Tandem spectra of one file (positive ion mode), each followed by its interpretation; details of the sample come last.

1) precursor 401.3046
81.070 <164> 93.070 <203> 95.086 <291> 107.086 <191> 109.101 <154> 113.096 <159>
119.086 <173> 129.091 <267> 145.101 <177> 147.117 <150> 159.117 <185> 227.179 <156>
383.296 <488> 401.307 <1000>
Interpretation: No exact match. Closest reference: cholic acid, CC(CCC(=O)O)C1CCC2C3C(O)CC4CC(O)CCC4(C)C3CC(O)C12C ([M+H-2H2O]+ 373.2737), shifted by +28.0313 (+C2H4). That gives C26H41O3+. The link is tentative. It comes off at 4.3 min.
Peak formulas, by exact mass: 81.070 = C6H9+; 93.070 = C7H9+; 95.086 = C7H11+; 107.086 = C8H11+; 109.101 = C8H13+; 113.096 = C7H13O+; 119.086 = C9H11+; 129.091 = C7H13O2+; 145.101 = C11H13+; 147.117 = C11H15+; 159.117 = C12H15+; 227.179 = C17H23+; 401.307 = precursor

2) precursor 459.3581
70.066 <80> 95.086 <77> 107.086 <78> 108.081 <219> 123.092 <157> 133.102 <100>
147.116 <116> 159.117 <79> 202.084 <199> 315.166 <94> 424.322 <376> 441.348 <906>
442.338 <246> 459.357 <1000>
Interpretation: Likely formula C28H46N2O3 ([M+H]+, ion C28H47N2O3+). It comes off at 4.3 min.
Peak formulas, by exact mass: 70.066 = C4H8N+; 95.086 = C7H11+; 107.086 = C8H11+; 108.081 = C7H10N+; 123.092 = C7H11N2+; 133.102 = C10H13+; 147.116 = C11H15+; 159.117 = C12H15+; 424.322 = C28H42NO2+ loss of H2O + NH3; 441.348 = C28H45N2O2+ loss of H2O; 459.357 = precursor

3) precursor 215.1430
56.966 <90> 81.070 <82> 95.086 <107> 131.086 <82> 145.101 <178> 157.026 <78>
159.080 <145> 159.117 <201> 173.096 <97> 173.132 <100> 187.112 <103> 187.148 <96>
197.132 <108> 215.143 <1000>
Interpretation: Composition C15H19O+; not identified further. It comes off at 4.3 min.
Peak formulas, by exact mass: 81.070 = C6H9+; 95.086 = C7H11+; 131.086 = C10H11+ loss of C5H8O; 145.101 = C11H13+ loss of C4H6O; 159.080 = C11H11O+ loss of C4H8; 159.117 = C12H15+ loss of C3H4O; 173.096 = C12H13O+ loss of C3H6; 173.132 = C13H17+ loss of C2H2O; 187.112 = C13H15O+ loss of C2H4; 187.148 = C14H19+ loss of CO; 197.132 = C15H17+ loss of H2O; 215.143 = precursor

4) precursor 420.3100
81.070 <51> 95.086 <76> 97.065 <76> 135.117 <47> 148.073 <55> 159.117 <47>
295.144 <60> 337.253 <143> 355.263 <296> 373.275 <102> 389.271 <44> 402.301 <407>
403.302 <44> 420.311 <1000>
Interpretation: Composition C25H42NO4+; not identified further. It comes off at 4.3 min.
Peak formulas, by exact mass: 81.070 = C6H9+; 95.086 = C7H11+; 97.065 = C6H9O+; 135.117 = C10H15+; 159.117 = C12H15+; 337.253 = C24H33O+ loss of CH9NO3; 355.263 = C24H35O2+ loss of CH7NO2; 373.275 = C24H37O3+ loss of CH5NO; 402.301 = C25H40NO3+ loss of H2O; 420.311 = precursor

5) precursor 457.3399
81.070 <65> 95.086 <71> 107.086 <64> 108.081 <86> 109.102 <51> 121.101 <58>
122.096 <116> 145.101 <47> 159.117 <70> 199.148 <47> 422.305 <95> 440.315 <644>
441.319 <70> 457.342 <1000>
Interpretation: Composition C28H45N2O3+; not identified further. It comes off at 4.4 min.
Peak formulas, by exact mass: 81.070 = C6H9+; 95.086 = C7H11+; 107.086 = C8H11+; 108.081 = C7H10N+; 109.102 = C8H13+; 121.101 = C9H13+; 122.096 = C8H12N+; 145.101 = C11H13+; 159.117 = C12H15+; 199.148 = C15H19+; 422.305 = C28H40NO2+ loss of H2O + NH3; 440.315 = C28H42NO3+ loss of NH3; 457.342 = precursor

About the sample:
Organism or sample type: Rattus norvegicus
Mass spectrometer: Q Exactive
Preparation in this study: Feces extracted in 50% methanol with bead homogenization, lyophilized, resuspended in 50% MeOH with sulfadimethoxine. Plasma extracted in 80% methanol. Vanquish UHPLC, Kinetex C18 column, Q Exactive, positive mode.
Strain: Sprague Dawley
Latitude and longitude as deposited: 42.06 N, 87.67 W
Extract: methanol-water methanol-water (1:1)
Material: feces
Treatment: control diet
Method: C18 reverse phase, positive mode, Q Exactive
Time: time point 2
Data set: ONR Primary - Stool and Plasma
